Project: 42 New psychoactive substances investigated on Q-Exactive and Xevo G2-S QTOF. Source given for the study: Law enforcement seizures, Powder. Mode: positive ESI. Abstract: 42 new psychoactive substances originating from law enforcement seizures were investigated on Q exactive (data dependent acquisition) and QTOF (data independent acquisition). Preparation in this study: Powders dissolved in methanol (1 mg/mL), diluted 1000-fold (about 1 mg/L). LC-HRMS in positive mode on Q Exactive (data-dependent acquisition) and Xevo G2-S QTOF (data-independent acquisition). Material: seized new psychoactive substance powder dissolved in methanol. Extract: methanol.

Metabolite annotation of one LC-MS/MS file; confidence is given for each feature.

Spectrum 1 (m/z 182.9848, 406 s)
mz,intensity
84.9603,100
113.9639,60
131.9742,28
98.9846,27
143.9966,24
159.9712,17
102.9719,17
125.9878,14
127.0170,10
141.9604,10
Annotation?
Not annotated.

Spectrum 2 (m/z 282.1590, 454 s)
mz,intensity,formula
237.1021,100,C15H13N2O+ (C2H7N lost)
194.0964,76,C14H12N+ (C3H8N2O lost)
238.1055,23,
192.0807,14,C14H10N+ (C3H10N2O lost)
195.0998,13,
What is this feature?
C17H20N3O+; most likely C17H19N3O as [M+H]+. No structure assigned. Class: Benzazepines.
Candidates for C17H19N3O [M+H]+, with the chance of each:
  CN(C)C1Cc2ccccc2N(C(N)=O)c2ccccc21 (in silico) 14%
  something else 86%

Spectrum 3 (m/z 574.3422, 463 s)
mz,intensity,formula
155.1068,100,C9H15O2+
103.0394,32,C4H7O3+
87.0455,20,C4H7O2+
99.0449,11,C5H7O2+
89.0611,10,C4H9O2+
156.1117,8,
133.0878,5,C6H13O3+
131.0946,4,
Which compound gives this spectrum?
C25H52NO13+; most likely C25H48O13 as [M+NH4]+. No structure assigned. Class: Carboxylic acids and derivatives.

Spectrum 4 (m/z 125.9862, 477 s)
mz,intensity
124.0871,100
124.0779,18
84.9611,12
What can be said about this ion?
Unassigned.

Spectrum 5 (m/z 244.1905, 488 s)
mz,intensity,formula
226.1802,100,C13H24NO2+ (H2O lost)
180.1771,24,C12H22N+ (CH2O2 + H2O lost)
81.0712,22,C6H9+ (C7H17NO3 lost)
227.1859,18,
100.1130,11,C6H14N+ (C7H12O3 lost)
95.0865,10,C7H11+ (C6H15NO3 lost)
107.0868,10,C8H11+ (C5H15NO3 lost)
163.1494,9,C12H19+ (CH7NO3 lost)
83.0869,8,C6H11+ (C7H15NO3 lost)
100.0770,8,C5H10NO+ (C8H16O2 lost)
Annotation?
C13H26NO3+; most likely C13H25NO3 as [M+H]+. No structure assigned. Class: Fatty Acyls.
Candidates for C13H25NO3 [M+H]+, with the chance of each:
  13-amino-13-oxotridecanoic acid, NC(=O)CCCCCCCCCCCC(=O)O (in silico) 21%
  something else 79%

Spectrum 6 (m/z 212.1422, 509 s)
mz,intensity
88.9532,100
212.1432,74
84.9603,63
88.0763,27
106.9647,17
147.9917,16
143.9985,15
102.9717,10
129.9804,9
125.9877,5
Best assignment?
No annotation.

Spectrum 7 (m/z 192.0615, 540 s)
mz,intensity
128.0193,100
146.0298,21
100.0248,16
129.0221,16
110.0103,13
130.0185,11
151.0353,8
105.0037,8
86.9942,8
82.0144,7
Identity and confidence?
Not annotated.

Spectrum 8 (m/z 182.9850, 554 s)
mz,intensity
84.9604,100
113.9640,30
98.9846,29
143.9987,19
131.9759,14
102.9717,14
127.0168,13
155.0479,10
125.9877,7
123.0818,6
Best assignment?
No annotation.

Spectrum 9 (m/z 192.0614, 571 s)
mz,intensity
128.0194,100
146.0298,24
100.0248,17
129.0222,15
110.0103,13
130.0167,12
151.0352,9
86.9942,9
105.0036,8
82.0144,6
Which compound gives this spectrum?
Unassigned.

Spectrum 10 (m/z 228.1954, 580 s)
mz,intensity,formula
95.0861,100,C7H11+ (C6H15NO2 lost)
90.9772,56,
109.1017,55,C8H13+ (C5H13NO2 lost)
81.0705,50,C6H9+ (C7H17NO2 lost)
83.0862,41,C6H11+ (C7H15NO2 lost)
67.0550,33,C5H7+ (C8H19NO2 lost)
175.1485,28,C13H19+ (2 H2O + NH3 lost)
55.0551,22,C4H7+ (C9H19NO2 lost)
193.1616,21,
69.0713,17,C5H9+ (C8H17NO2 lost)
Annotation?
Composition C13H26NO2+; not identified further.

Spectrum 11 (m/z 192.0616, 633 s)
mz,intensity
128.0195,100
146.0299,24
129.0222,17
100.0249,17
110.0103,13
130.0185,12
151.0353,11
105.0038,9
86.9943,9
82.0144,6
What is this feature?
Unassigned.

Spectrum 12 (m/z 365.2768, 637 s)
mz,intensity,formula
365.2773,100,C19H38N2NaO3+ precursor
307.2730,47,
126.0544,41,
240.2331,38,C15H30NO+ (C4H8NNaO2 lost)
262.2183,31,C17H28NO+ (C2H10NNaO2 lost)
308.2793,6,
92.1144,6,
95.1151,5,
141.0046,5,
Identity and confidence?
[M+Na]+ of C19H38N2O3: Lauramidopropyl betaine, CCCCCCCCCCCC(=O)NCCC[N+](C)(C)CC(=O)[O-], or an isomer much like it. Class: Carboxylic acids and derivatives.
Candidates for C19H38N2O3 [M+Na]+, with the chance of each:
  Lauramidopropyl betaine, CCCCCCCCCCCC(=O)NCCC[N+](C)(C)CC(=O)[O-] 93%
  something else 7%

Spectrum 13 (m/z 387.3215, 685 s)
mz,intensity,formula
115.0869,100,C5H11N2O+
70.0659,66,C4H8N+
116.0710,17,C5H10NO2+
387.3222,15,C21H43N2O4+ precursor
369.3117,13,C21H41N2O3+ (H2O lost)
351.2996,7,C21H39N2O2+ (2 H2O lost)
116.0906,5,
133.0987,5,C5H13N2O2+
83.0871,4,C6H11+
What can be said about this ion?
C21H42N2O4, [M+H]+: 3-hydroxyhexadecanoyl ornithine or an isomer (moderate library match). CCCCCCCCCCCCCC(O)CC(=O)NC(CCCN)C(=O)O Chain isomers are possible.

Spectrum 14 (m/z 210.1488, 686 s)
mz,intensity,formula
178.1226,100,C11H16NO+ (CH4O lost)
210.1488,77,C12H20NO2+ precursor
69.0713,28,C5H9+ (C7H11NO2 lost)
84.9611,28,
94.0667,21,C6H8N+ (C6H12O2 lost)
179.1287,18,
150.1294,15,C10H16N+ (C2H4O2 lost)
82.0665,11,C5H8N+ (C7H12O2 lost)
92.1188,7,
171.1516,5,
Best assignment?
C12H20NO2+; most likely C12H19NO2 as [M+H]+. No structure assigned.

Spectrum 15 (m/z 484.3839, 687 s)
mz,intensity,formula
89.0603,100,C4H9O2+
283.1748,74,C12H27O7+
133.0876,40,C6H13O3+
177.1137,9,C8H17O4+
170.8022,8,
69.0713,7,C5H9+
147.8910,6,
81.0986,5,
What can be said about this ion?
C24H54NO8+; most likely C24H50O8 as [M+NH4]+. No structure assigned.
Candidates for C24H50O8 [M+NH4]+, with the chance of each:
  OCCCCCCCCCCCCOCCOCCOCCOCCOCCOCCO 26%
  CCCCCCCCCCC(O)COCCOCCOCCOCCOCCOCCO 6%
  something else 68%

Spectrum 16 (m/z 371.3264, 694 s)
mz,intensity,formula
268.2634,100,C17H34NO+ (C4H9NO2 lost)
269.2669,21,
268.2372,5,
71.0869,5,C5H11+
57.0712,5,C4H9+
Best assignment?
Level 3: C21H43N2O3 | [M]+ | Myristamidopropyl betaine or isomer | CCCCCCCCCCCCCC(=O)NCCC[N+](C)(C)CC(=O)O Chain, branch and double-bond positions are not determined.

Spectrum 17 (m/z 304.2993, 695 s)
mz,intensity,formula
304.2998,100,C21H38N+ precursor
91.0547,91,C7H7+
212.2372,34,C14H30N+ (C7H8 lost)
58.0660,27,C3H8N+
92.0590,8,
83.0866,5,C6H11+
Annotation?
[M]+ of C21H38N: Benzododecinium, CCCCCCCCCCCC[N+](C)(C)Cc1ccccc1, or an isomer much like it. Class: Benzene and substituted derivatives.
Candidates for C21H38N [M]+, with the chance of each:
  Benzododecinium, CCCCCCCCCCCC[N+](C)(C)Cc1ccccc1 96%
  something else 4%

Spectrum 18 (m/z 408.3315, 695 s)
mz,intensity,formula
195.1259,100,
89.0604,78,
133.0862,31,
197.1925,10,C13H25O+
151.0976,6,C6H15O4+
What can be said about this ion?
Composition C21H46NO6+; not identified further.

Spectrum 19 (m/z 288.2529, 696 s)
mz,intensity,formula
106.0868,100,C4H12NO2+ (C12H22O lost)
88.0764,64,C4H10NO+
227.2005,23,C14H27O2+ (C2H7NO lost)
70.0659,15,C4H8N+
57.0712,8,C4H9+
107.0913,5,
Identity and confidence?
Lauryl diethanolamide, C16H33NO3, [M+H]+, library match (level 2). SMILES CCCCCCCCCCCC(=O)N(CCO)CCO The spectrum does not place double bonds or branches. Class: Lipids and lipid-like molecules > Fatty Acyls.

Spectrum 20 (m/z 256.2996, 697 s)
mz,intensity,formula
256.2999,100,C17H38N+ precursor
60.0816,7,C3H10N+ (C14H28 lost)
58.0660,6,C3H8N+ (C14H30 lost)
71.0870,2,C5H11+ (C12H27N lost)
57.0711,1,C4H9+ (C13H29N lost)
240.2715,1,C16H34N+ (CH4 lost)
187.1139,1,
Annotation?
[M]+ of C17H38N: Trimethyltetradecylammonium, CCCCCCCCCCCCCC[N+](C)(C)C, or an isomer much like it. Class: Organonitrogen compounds.
Candidates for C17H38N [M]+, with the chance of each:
  Trimethyltetradecylammonium, CCCCCCCCCCCCCC[N+](C)(C)C 92%
  something else 8%

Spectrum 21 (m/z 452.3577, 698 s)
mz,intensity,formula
239.1490,100,C10H23O6+
89.0604,83,C4H9O2+
133.0861,49,C6H13O3+
197.1931,20,
195.1258,12,
239.1275,5,C13H19O4+
69.0711,5,C5H9+
83.0869,5,C6H11+
240.1549,5,
97.1022,5,C7H13+
Best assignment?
C23H50NO7+; most likely C23H46O7 as [M+NH4]+. No structure assigned.

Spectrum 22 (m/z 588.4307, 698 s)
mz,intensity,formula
89.0603,100,C4H9O2+
133.0877,38,C6H13O3+
71.0870,22,C5H11+
57.0711,11,C4H9+
177.1140,10,C8H17O4+
571.4142,9,
371.2324,6,C16H35O9+
90.0644,6,
201.1859,5,C12H25O2+
337.7957,5,
Identity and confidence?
C28H62NO11+; most likely C28H58O11 as [M+NH4]+. No structure assigned. Class: Organooxygen compounds.
Candidates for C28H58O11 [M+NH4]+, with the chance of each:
  CCCCCCCCOCCOCCOCCOCCOCCOCCOCCOCCOCCOCCO 50%
  CCCCC(CC)COCCOCCOCCOCCOCCOCCOCCOCCOCCOCCO 6%
  something else 44%

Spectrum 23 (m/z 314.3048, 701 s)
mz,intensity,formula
296.2949,100,C19H38NO+ (H2O lost)
100.0763,34,C5H10NO+
297.2975,24,
279.2365,16,
86.0616,15,C4H8NO+
95.0505,8,C6H7O+
81.0713,8,C6H9+
95.0868,7,C7H11+
57.0711,7,C4H9+
71.0868,6,C5H11+
What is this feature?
C19H40NO2+; most likely C19H39NO2 as [M+H]+. No structure assigned.

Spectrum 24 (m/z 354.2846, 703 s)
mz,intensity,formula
103.0759,100,C5H11O2+
59.0501,35,C3H7O+
296.2950,17,
87.0447,14,C4H7O2+
57.0712,6,C4H9+
104.0803,6,
101.0976,5,C6H13O+
175.1352,4,C9H19O3+ (C8H21NO3 lost)
89.0612,4,C4H9O2+
Identity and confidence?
C17H40NO6+; most likely C17H36O6 as [M+NH4]+. No structure assigned. Class: Organooxygen compounds.
Candidates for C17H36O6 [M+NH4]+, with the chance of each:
  CCCCOCCOCCOCOCCOCCOCCCC 42%
  something else 58%

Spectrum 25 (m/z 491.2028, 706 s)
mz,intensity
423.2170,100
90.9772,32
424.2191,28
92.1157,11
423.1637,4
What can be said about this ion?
No confident match or formula.

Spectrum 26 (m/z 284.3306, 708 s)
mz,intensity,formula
284.3310,100,C19H42N+ precursor
60.0816,14,C3H10N+
57.0708,3,C4H9+
71.0870,2,C5H11+
243.1391,1,
85.1025,1,C6H13+ (C13H29N lost)
What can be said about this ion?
C19H42N+; most likely C19H42N as [M]+. No structure assigned. Class: Organonitrogen compounds.
Candidates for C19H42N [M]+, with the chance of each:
  cetrimonium, CCCCCCCCCCCCCCCC[N+](C)(C)C 18%
  something else 82%

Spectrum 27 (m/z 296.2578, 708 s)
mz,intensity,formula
57.0708,100,C4H9+
279.2321,82,C18H31O2+ (NH3 lost)
90.9772,76,
127.1120,61,C8H15O+ (C10H19NO lost)
296.2593,50,C18H34NO2+ precursor
169.1224,36,C10H17O2+ (C8H17N lost)
109.1029,31,C8H13+ (C10H21NO2 lost)
81.0706,31,C6H9+
67.0551,29,C5H7+
158.9645,27,
What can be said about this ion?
Composition C18H34NO2+; not identified further.

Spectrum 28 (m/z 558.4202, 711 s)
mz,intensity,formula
89.0604,100,C4H9O2+
133.0863,41,C6H13O3+
71.0870,25,C5H11+
85.1026,18,C6H13+
355.1592,16,
541.4043,15,
177.1136,12,C8H17O4+
57.0710,12,C4H9+
90.9780,7,
415.2576,7,C18H39O10+ (C9H21N lost)
What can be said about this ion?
C27H60NO10+; most likely C27H56O10 as [M+NH4]+. No structure assigned. Class: Organooxygen compounds.
Candidates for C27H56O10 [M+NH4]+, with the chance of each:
  CCCCCCCCCOCCOCCOCCOCCOCCOCCOCCOCCOCCO 46%
  something else 54%

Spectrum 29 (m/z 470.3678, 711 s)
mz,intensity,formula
89.0603,100,C4H9O2+
129.9879,71,
90.9772,49,
265.9628,46,
133.0861,43,C6H13O3+
453.3423,35,C23H49O8+ (NH3 lost)
239.1529,25,
158.9663,23,
71.0870,20,C5H11+
177.1142,20,C8H17O4+
What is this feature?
Composition C23H52NO8+; not identified further. Class: Organooxygen compounds.

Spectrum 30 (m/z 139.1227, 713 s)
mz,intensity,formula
139.1231,100,C8H15N2+ precursor
56.0504,17,C3H6N+ (C5H9N lost)
98.9847,6,
98.0970,6,C6H12N+ (C2H3N lost)
137.1166,6,
111.0933,5,C6H11N2+ (C2H4 lost)
137.1086,4,
70.0666,3,C4H8N+ (C4H7N lost)
137.0981,1,
92.1175,1,
Annotation?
Composition C8H15N2+; not identified further.

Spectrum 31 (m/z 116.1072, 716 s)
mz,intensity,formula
74.0972,100,C4H12N+ (C2H2O lost)
100.1126,21,
98.0970,17,C6H12N+ (H2O lost)
72.0816,14,C4H10N+ (C2H4O lost)
116.1073,8,C6H14NO+ precursor
75.1004,6,
Annotation?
Composition C6H14NO+; not identified further.

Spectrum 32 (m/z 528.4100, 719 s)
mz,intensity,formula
89.0603,100,C4H9O2+
133.0860,48,C6H13O3+
371.2276,38,C16H35O9+ (C10H23N lost)
177.1145,15,C8H17O4+
92.1176,11,
372.2362,4,
Identity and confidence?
C26H58NO9+; most likely C26H54O9 as [M+NH4]+. No structure assigned. Class: Organooxygen compounds.
Candidates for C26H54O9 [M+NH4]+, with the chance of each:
  CCCCCCCCCCOCCOCCOCCOCCOCCOCCOCCOCCO 12%
  CCCCCCC(CCC)OCCOCCOCCOCCOCCOCCOCCOCCO 7%
  CCCCCCCCC(C)OCCOCCOCCOCCOCCOCCOCCOCCO (in silico) 4%
  something else 77%

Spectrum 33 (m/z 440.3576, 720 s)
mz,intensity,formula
89.0604,100,C4H9O2+
283.1753,56,C12H27O7+ (C10H23N lost)
133.0861,36,C6H13O3+
399.1791,28,
383.3111,20,
129.9892,13,
284.1840,12,
239.1525,12,
177.1148,12,
371.1672,10,
What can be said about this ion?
C22H50NO7+; most likely C22H46O7 as [M+NH4]+. No structure assigned. Class: Organooxygen compounds.
Candidates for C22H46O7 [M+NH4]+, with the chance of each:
  CCCCCCCCC(C)OCCOCCOCCOCCOCCOCCO (in silico) 10%
  CCCCCC(CCCC)OCCOCCOCCOCCOCCOCCO 8%
  CCCCCCC(CCC)OCCOCCOCCOCCOCCOCCO 6%
  CCCCCCCCCCOCCOCCOCCOCCOCCOCCO 4%
  CCCCCCCC(CC)OCCOCCOCCOCCOCCOCCO (in silico) 4%
  something else 68%

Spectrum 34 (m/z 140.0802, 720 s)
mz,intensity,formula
98.0718,100,C4H8N3+ (C2H2O lost)
140.0819,62,C6H10N3O+ precursor
122.0715,60,C6H8N3+ (H2O lost)
99.0558,21,C4H7N2O+ (C2H3N lost)
58.0296,19,C2H4NO+ (C4H6N2 lost)
57.0456,6,C2H5N2+ (C4H5NO lost)
99.0752,5,
71.0612,4,C3H7N2+ (C3H3NO lost)
123.0751,4,
Annotation?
C6H10N3O+; most likely C6H9N3O as [M+H]+. No structure assigned. Class: Organonitrogen compounds.
Candidates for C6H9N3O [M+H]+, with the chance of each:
  N-(1-methylpyrazol-4-yl)acetamide, CC(=O)Nc1cnn(C)c1 7%
  N-(2-methyl-1H-imidazol-5-yl)acetamide, CC(=O)Nc1cnc(C)[nH]1 6%
  something else 87%

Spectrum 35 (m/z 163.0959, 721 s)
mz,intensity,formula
54.0347,100,C3H4N+ (C5H7N3 lost)
122.0716,95,C6H8N3+ (C2H3N lost)
124.0872,89,C6H10N3+ (C2HN lost)
81.0454,85,C4H5N2+ (C4H6N2 lost)
163.0978,63,C8H11N4+ precursor
82.0532,44,
123.0797,34,
120.0559,28,C6H6N3+ (C2H5N lost)
121.0642,20,
140.0819,17,
Annotation?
Composition C8H11N4+; not identified further.

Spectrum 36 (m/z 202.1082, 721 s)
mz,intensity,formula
161.0823,100,C8H9N4+ (C2H3N lost)
179.0928,25,
120.0560,18,C6H6N3+ (C4H6N2 lost)
202.1086,14,C10H12N5+ precursor
162.0863,10,
93.0453,6,C5H5N2+ (C5H7N3 lost)
121.0644,5,
What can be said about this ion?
Composition C10H12N5+; not identified further.

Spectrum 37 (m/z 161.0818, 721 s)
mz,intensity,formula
120.0559,100,C6H6N3+ (C2H3N lost)
122.0716,57,C6H8N3+ (C2HN lost)
81.0454,47,C4H5N2+ (C4H4N2 lost)
54.0347,42,C3H4N+ (C5H5N3 lost)
121.0643,32,
161.0823,31,C8H9N4+ precursor
82.0532,23,
123.0793,19,
79.0298,16,C4H3N2+ (C4H6N2 lost)
93.0453,14,C5H5N2+ (C3H4N2 lost)
Which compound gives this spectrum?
Composition C8H9N4+; not identified further.

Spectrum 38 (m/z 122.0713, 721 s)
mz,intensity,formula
82.0532,100,
81.0454,33,C4H5N2+ (C2H3N lost)
122.0716,28,C6H8N3+ precursor
83.0610,15,C4H7N2+ (C2HN lost)
79.0297,7,C4H3N2+ (C2H5N lost)
120.0559,6,
54.0348,5,C3H4N+ (C3H4N2 lost)
95.0610,4,C5H7N2+ (HCN lost)
Annotation?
Composition C6H8N3+; not identified further.
